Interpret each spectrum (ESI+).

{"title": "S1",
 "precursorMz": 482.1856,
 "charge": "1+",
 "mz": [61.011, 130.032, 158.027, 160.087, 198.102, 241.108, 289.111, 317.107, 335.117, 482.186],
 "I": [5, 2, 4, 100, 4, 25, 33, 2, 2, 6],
 "label": ["", "C5H8NOS+", "C6H8NO2S+", "C9H10N3+", "", "C13H13N4O+", "C14H17N4OS+ loss of C10H11NO3", "", "", "C24H28N5O4S+ (precursor)"]}
Call: Level 2: C24H27N5O4S | [M+H]+ | CSCCC(NC(=O)N1CCn2c1nc1ccccc12)C(=O)NC(Cc1ccccc1)C(=O)O. (Carboxylic acids and derivatives). Eluted at 360 s.

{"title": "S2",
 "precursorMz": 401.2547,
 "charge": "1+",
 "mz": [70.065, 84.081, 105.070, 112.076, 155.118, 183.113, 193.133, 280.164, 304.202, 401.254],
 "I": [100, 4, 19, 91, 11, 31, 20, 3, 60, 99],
 "label": ["", "", "C8H9+", "C6H10NO+", "C8H15N2O+", "C9H15N2O2+", "C11H17N2O+", "", "C17H26N3O2+ loss of C5H7NO", "C22H33N4O3+ (precursor)"]}
Call: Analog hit: a known compound | Cc1ccc(CNC(=O)C(C)NC(=O)C2CCN(C(=O)C(N)CC(C)C)CC2)cc1 | [M+H]+ | delta -16.0313 | -CH4. 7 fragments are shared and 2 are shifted. Ion C22H33N4O3+, neutral C22H32N4O3. Treat the relationship as a lead only. Eluted at 362 s.

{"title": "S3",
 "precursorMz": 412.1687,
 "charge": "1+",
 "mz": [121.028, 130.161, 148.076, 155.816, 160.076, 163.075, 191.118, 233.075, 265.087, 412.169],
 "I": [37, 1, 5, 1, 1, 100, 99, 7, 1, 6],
 "label": ["C7H5O2+", "", "C9H10NO+", "", "C10H10NO+", "C10H11O2+", "C11H15N2O+", "C12H13N2OS+ loss of C10H13NO2", "", "C22H26N3O3S+ (precursor)"]}
Call: Level 2: C22H25N3O3S | [M+H]+ | CCCOc1ccc(C(=O)NC(=S)N2CC3CC(C2)c2cccc(=O)n2C3)cc1. Eluted at 363 s.

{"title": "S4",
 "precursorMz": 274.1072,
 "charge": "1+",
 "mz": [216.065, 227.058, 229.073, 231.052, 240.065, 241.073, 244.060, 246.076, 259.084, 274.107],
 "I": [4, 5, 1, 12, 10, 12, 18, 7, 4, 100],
 "label": ["C12H10NO3+ loss of C3H6O", "C13H9NO3+•", "", "C12H9NO4+•", "C14H10NO3+ loss of CH6O", "C14H11NO3+•", "C13H10NO4+ loss of C2H6", "C13H12NO4+ loss of C2H4", "C14H13NO4+•", "C15H16NO4+ (precursor)"]}
Call: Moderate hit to 4-ethoxy-7,8-dimethoxyfuro[2,3-b]quinoline, CCOc1c2ccoc2nc2c(OC)c(OC)ccc12; C15H15NO4 as [M+H]+. The formula is firmer than the structure. Class: Organoheterocyclic compounds > Quinolines and derivatives. Eluted at 363 s.

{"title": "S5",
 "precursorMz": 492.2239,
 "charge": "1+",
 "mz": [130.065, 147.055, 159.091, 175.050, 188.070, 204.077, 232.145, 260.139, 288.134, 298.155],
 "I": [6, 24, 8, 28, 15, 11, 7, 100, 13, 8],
 "label": ["C9H8N+", "C8H7N2O+", "C10H11N2+", "C9H7N2O2+", "C11H10NO2+", "C10H10N3O2+", "C13H18N3O+", "C14H18N3O2+", "C15H18N3O3+", "C17H20N3O2+ loss of C9H10N2O3"]}
Call: [M+H]+ of C26H29N5O5; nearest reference CC(C)CC(NC(=O)N1CC(=O)Nc2ccccc21)C(=O)NC(Cc1c[nH]c2ccccc12)C(=O)O, or a close isomer. Could also be CCC(C)C(NC(=O)N1CC(=O)Nc2ccccc21)C(=O)NC(Cc1c[nH]c2ccccc12)C(=O)O. Eluted at 364 s.

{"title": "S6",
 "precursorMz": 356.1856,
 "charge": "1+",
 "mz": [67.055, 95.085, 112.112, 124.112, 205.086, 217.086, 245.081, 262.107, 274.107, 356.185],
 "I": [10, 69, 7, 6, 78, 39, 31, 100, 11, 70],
 "label": ["C5H7+", "C7H11+", "C7H14N+", "C8H14N+", "C12H13O3+ loss of C9H13NO", "C13H13O3+ loss of C8H13NO", "C14H13O4+ loss of C7H13N", "C14H16NO4+ loss of C7H10", "C15H16NO4+ loss of C6H10", "C21H26NO4+ (precursor)"]}
Call: Ion formula C21H26NO4+; adduct and structure open. Eluted at 364 s.

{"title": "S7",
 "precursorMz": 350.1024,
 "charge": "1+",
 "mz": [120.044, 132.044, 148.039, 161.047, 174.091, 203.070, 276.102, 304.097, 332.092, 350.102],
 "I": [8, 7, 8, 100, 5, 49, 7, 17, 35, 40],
 "label": ["C7H6NO+", "C8H6NO+", "C8H6NO2+", "C9H7NO2+•", "", "C12H11O3+ loss of C8H5NO2", "C18H14NO2+ loss of C2H2O3", "C19H14NO3+ loss of CH2O2", "C20H14NO4+ loss of H2O", "C20H16NO5+ (precursor)"]}
Call: Ion formula C20H16NO5+; adduct and structure open. Likely class: Benzene and substituted derivatives. Eluted at 365 s.

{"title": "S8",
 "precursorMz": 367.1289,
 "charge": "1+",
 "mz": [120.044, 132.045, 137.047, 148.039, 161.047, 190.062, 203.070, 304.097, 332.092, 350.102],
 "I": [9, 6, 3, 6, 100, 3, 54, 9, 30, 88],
 "label": ["C7H6NO+", "C8H6NO+", "", "C8H6NO2+", "C9H7NO2+•", "", "C12H11O3+ loss of C8H8N2O2", "C19H14NO3+ loss of CH5NO2", "C20H14NO4+ loss of H2O + NH3", "C20H16NO5+ loss of NH3"]}
Call: C20H19N2O5+; most likely C20H18N2O5 as [M+H]+. No structure assigned. Likely class: Benzene and substituted derivatives. Eluted at 365 s.
Chance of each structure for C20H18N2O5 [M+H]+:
  Cc1cc(OCC(=O)Nc2ccccc2C(N)=O)c2c(C)cc(=O)oc2c1, p=0.16
  Cc1cc(=O)oc2c(C)c(OCC(=O)Nc3ccccc3C(N)=O)ccc12 (in silico), p=0.16
  Cc1c(C)c2ccc(OCC(=O)Nc3ccccc3C(N)=O)cc2oc1=O, p=0.08
  something else, p=0.60

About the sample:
Acquired on: Q Exactive
Preparation in this study: Natural product library mixture, with and without UV exposure, analysed by LC-MS on a Q Exactive.
Sample: material: natural products mixture; treatment: no UV (control)
Dataset: NIH Natural products mixture exposed to UV light
